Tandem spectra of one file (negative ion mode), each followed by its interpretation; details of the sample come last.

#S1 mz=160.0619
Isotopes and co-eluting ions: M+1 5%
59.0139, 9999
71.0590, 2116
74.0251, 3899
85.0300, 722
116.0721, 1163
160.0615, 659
C6H10NO4-; most likely C6H11NO4 as [M-H]-. No structure assigned. Estimated probability 0.97. tR 57.8 min. Energy setting: 37.
Possible structures for C6H11NO4 [M-H]- (probability): 4-[acetyl(hydroxy)amino]butanoic acid, CC(=O)N(O)CCCC(=O)O, p=26% | not listed, p=74%
Annotated peaks: 59.0139 C2H3O2- (C4H7NO2 lost) | 74.0251 C2H4NO2- (C4H6O2 lost) | 85.0300 C4H5O2- (C2H5NO2 lost) | 116.0721 C5H10NO2- (CO2 lost) | 160.0615 precursor

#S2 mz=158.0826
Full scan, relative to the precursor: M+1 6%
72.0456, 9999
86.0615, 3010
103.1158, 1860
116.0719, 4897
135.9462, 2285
Composition C7H12NO3-; not identified further. Estimated probability 1.00. tR 57.9 min. Energy setting: 37.
Annotated peaks: 72.0456 C3H6NO- (C4H6O2 lost) | 86.0615 C4H8NO- (C3H4O2 lost) | 116.0719 C5H10NO2- (C2H2O lost)

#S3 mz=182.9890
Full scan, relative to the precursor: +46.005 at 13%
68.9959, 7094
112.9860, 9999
Composition C3HF6O2-; not identified further. Estimated probability 0.97. tR 58.0 min. Energy setting: 37.
Annotated peaks: 68.9959 CF3- (C2HF3O2 lost) | 112.9860 C2F3O2- (CHF3 lost)

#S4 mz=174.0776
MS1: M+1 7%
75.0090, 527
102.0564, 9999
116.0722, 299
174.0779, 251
C7H12NO4-; most likely C7H13NO4 as [M-H]-. No structure assigned. Class: Carboxylic acids and derivatives. Estimated probability 0.98. tR 58.0 min. Energy setting: 37.
Annotated peaks: 75.0090 C2H3O3- (C5H9NO lost) | 102.0564 C4H8NO2- (C3H4O2 lost) | 174.0779 precursor

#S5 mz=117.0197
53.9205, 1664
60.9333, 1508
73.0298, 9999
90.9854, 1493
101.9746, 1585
C4H5O4-; most likely C4H6O4 as [M-H]-. No structure assigned. Estimated probability 0.97. tR 58.1 min. Energy setting: 37.
Possible structures for C4H6O4 [M-H]- (probability): Succinic acid, O=C(O)CCC(=O)O, p=36% | Methylmalonic acid, CC(C(=O)O)C(=O)O, p=7% | not listed, p=57%
Annotated peaks: 73.0298 C3H5O2- (CO2 lost)

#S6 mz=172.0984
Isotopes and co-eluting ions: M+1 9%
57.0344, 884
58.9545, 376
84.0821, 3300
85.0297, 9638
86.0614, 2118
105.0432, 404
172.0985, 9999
Composition C8H14NO3-; not identified further. Estimated probability 1.00. tR 58.2 min. Energy setting: 37.
Annotated peaks: 57.0344 C3H5O- (C5H9NO2 lost) | 84.0821 C5H10N- (C3H4O3 lost) | 85.0297 C4H5O2- (C4H9NO lost) | 86.0614 C4H8NO- (C4H6O2 lost) | 172.0985 precursor

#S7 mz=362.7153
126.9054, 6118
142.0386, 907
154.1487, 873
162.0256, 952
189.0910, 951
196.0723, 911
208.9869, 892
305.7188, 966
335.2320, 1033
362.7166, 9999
No confident match or formula. tR 58.2 min. Energy setting: 37.

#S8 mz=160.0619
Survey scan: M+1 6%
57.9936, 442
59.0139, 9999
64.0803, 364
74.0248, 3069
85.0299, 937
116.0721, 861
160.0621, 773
C6H10NO4-; most likely C6H11NO4 as [M-H]-. No structure assigned. Estimated probability 0.98. tR 58.2 min. Energy setting: 37.
Possible structures for C6H11NO4 [M-H]- (probability): 4-[acetyl(hydroxy)amino]butanoic acid, CC(=O)N(O)CCCC(=O)O, p=26% | not listed, p=74%
Annotated peaks: 57.9936 CNO2- (C5H10O2 lost) | 59.0139 C2H3O2- (C4H7NO2 lost) | 74.0248 C2H4NO2- (C4H6O2 lost) | 85.0299 C4H5O2- (C2H5NO2 lost) | 116.0721 C5H10NO2- (CO2 lost) | 160.0621 precursor

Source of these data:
Source: Mus musculus
Acquired on: Thermo Q Exactive Plus Orbitrap
Preparation in this study: Hepatocytes extracted on dry ice with 80:20 methanol:water, dried, reconstituted in acetonitrile:methanol:water; mixed mode HILICpak VT50 2D column, Q Exactive Plus, negative ESI, full MS 65-975 m/z.
Material: primary hepatocytes
Time: 60 min after glutamine
Treatment: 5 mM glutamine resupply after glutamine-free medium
Genotype: wild type
Sample: chromatography: Other; HILICpak VT50 2D column (150 mm x 2.0 mm, 5 µm particle size, Shodex, Japan)
Title: GLS2KO vs WT mouse hepatocytes
